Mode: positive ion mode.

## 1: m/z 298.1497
main peaks, above 15% of base peak	117.0547 [C5H9O3+] 103.0390 [C4H7O3+] 114.0914 89.0598 [C4H9O2+] 103.0754 [C5H11O2+]
other peaks, below 15%	87.0442 [C4H7O2+] 167.1069 [C10H15O2+] 195.1229 [C8H19O5+] 133.0860 [C6H13O3+] 85.0649 [C5H9O+] 223.1176 [C9H19O6+] 113.0598 [C6H9O2+] 151.0968 [C6H15O4+] 177.1121 [C8H17O4+] 161.0810 [C7H13O4+] 147.0653 [C6H11O4+] 263.1502 280.1188
Assignment: The ion is C11H24NO8+. tR 203 s.

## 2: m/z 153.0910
main peaks, above 15% of base peak	153.0910 [precursor] 93.0699 [C7H9+] 135.0804 [C9H11O+] 95.0491 [C6H7O+] 111.0804 [C7H11O+]
other peaks, below 15%	107.0855 [C8H11+] 91.0542 [C7H7+] 109.0648 [C7H9O+] 79.0544 [C6H7+] 117.0698 125.0961 81.0701
Assignment: The ion is C9H13O2+. tR 209 s.

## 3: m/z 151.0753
main peaks, above 15% of base peak	109.0648 [C7H9O+] 123.0804 [C8H11O+] 151.0756 [precursor]
other peaks, below 15%	81.0700 [C6H9+] 105.0699 [C8H9+] 133.0648 [C9H9O+] 107.0856 [C8H11+] 79.0544 [C6H7+] 91.0542 95.0855 109.1012 93.0699
Assignment: The ion is C9H11O2+. tR 209 s.

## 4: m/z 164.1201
main peaks, above 15% of base peak	164.1201 [precursor] 128.1434 [C8H18N+]
other peaks, below 15%	86.0965 [C5H12N+] 108.0575 [C4H11ClN+] 91.0309
Assignment: Likely formula C8H18ClN ([M+H]+, ion C8H19ClN+). Likely class: Organonitrogen compounds. tR 210 s.
Structure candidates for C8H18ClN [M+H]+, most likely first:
  N-butyl-3-chlorobutan-1-amine, CCCCNCCC(C)Cl: 0.14
  N-butyl-2-chlorobutan-1-amine, CCCCNCC(Cl)CC: 0.04
  other: 0.82

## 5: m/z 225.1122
main peaks, above 15% of base peak	207.1016 [C12H15O3+] 165.0911 [C10H13O2+] 109.0649 [C7H9O+]
other peaks, below 15%	189.0910 [C12H13O2+] 147.0805 [C10H11O+] 161.0962 [C11H13O+] 137.0961 [C9H13O+] 225.1113 [precursor] 99.0441 [C5H7O2+] 119.0856 [C9H11+] 149.0598 [C9H9O2+] 95.0855 [C7H11+] 123.0805 [C8H11O+] 179.1065 [C11H15O2+] 97.0285 [C5H5O2+] 121.0648 [C8H9O+] 89.0234 [C3H5O3+] 167.0702 [C9H11O3+]
Assignment: Likely formula C12H16O4 ([M+H]+, ion C12H17O4+). tR 213 s.

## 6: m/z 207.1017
main peaks, above 15% of base peak	165.0912 [C10H13O2+] 207.1016 [precursor] 147.0806 [C10H11O+] 161.0963 [C11H13O+] 189.0897 119.0856 [C9H11+] 149.0963 [C10H13O+] 137.0963 [C9H13O+] 109.0649 [C7H9O+] 105.0700 [C8H9+] 190.0323 117.0548 [C5H9O3+]
other peaks, below 15%	147.1169 123.0806 [C8H11O+] 95.0856 [C7H11+] 97.0285 [C5H5O2+] 93.0700 [C7H9+] 107.0856 [C8H11+]
Assignment: The ion is C12H15O3+. tR 215 s.

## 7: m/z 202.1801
main peaks, above 15% of base peak	202.1802 [precursor] 142.1591 [C9H20N+] 100.1121 [C6H14N+] 140.1071 [C8H14NO+]
other peaks, below 15%	86.0965 [C5H12N+] 167.1068 185.0810 167.0705 99.0442 184.1055 121.0649 100.0474 139.1118 125.0598 107.0856 139.0754 149.0600
Assignment: Likely formula C11H23NO2 ([M+H]+, ion C11H24NO2+). tR 217 s.

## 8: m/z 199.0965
main peaks, above 15% of base peak	181.0859 [C10H13O3+] 95.0491 [C6H7O+] 135.0804 [C9H11O+] 163.0754 [C10H11O2+] 139.0753 [C8H11O2+] 99.0440 [C5H7O2+] 111.0804 [C7H11O+] 93.0699 [C7H9+] 153.0910 [C9H13O2+] 97.0648 [C6H9O+]
other peaks, below 15%	121.0648 [C8H9O+] 107.0855 [C8H11+] 123.0804 [C8H11O+] 199.0973 [precursor] 141.0545 [C7H9O3+] 117.0698 [C9H9+] 125.0597 [C7H9O2+] 123.0440 [C7H7O2+]
Assignment: The ion is C10H15O4+. tR 218 s.

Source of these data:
Source given for the study: environmental samples
MS platform: Q Exactive
Study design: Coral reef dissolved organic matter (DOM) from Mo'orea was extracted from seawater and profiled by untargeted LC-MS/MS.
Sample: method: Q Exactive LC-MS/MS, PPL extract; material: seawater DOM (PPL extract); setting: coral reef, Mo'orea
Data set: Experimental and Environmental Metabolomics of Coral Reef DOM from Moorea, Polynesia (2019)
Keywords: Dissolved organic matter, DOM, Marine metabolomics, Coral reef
